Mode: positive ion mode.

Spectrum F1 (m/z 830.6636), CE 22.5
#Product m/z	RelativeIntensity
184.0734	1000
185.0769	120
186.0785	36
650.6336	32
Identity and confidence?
PC 39:1, C47H92NO8P, [M+H]+; phosphatidylcholine by its class-specific fragments. RT = 646 s.
Peak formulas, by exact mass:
  m/z 184.0734 C5H15NO4P+

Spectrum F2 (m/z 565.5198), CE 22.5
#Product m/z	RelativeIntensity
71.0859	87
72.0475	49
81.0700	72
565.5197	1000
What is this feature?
Ion formula C36H69O4+; adduct and structure open. RT = 649 s.
Peak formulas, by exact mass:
  m/z 565.5197 C36H69O4+ (precursor)
  m/z 81.0700 C6H9+
  m/z 71.0859 C5H11+

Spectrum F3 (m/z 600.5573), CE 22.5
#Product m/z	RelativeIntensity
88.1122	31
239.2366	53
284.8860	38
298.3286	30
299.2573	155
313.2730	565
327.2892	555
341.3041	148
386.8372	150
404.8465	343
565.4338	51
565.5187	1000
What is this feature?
Level 3: DG 16:0_17:0 | C36H70O5 | [M+NH4]+. RT = 650 s.
Peak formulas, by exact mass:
  m/z 565.5187 C36H69O4+ loss of H2O + NH3
  m/z 341.3041 C21H41O3+
  m/z 327.2892 C20H39O3+
  m/z 313.2730 C19H37O3+
  m/z 299.2573 C18H35O3+
  m/z 239.2366 C16H31O+

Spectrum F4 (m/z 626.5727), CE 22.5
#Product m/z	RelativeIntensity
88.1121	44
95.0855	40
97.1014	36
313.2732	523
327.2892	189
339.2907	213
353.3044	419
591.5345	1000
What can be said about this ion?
Lipid: DG 35:1 (C38H72O5, [M+NH4]+). Sum composition; the individual chains are not resolved. RT = 651 s.
Peak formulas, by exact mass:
  m/z 591.5345 C38H71O4+ loss of H2O + NH3
  m/z 353.3044 C22H41O3+
  m/z 339.2907 C21H39O3+
  m/z 327.2892 C20H39O3+
  m/z 313.2732 C19H37O3+
  m/z 95.0855 C7H11+
  m/z 88.1121 C5H14N+

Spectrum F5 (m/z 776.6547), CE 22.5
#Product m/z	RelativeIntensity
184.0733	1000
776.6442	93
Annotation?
Level 3: PC O-36:0 | C44H90NO7P | [M+H]+. RT = 653 s.
Peak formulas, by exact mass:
  m/z 776.6442 C44H91NO7P+ (precursor)
  m/z 184.0733 C5H15NO4P+

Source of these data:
Species: Homo sapiens
MS platform: Thermo Q Exactive Orbitrap
Sample metadata: treatment: desaturase inhibitor; material: HepG2 cells; time: 24 h; strain: HepG2; method: Reversed phase; Acquity CSH C18 (100 x 2.1mm, 1.7um)
Title: Monophasic lipidomics extraction in cancer cell line
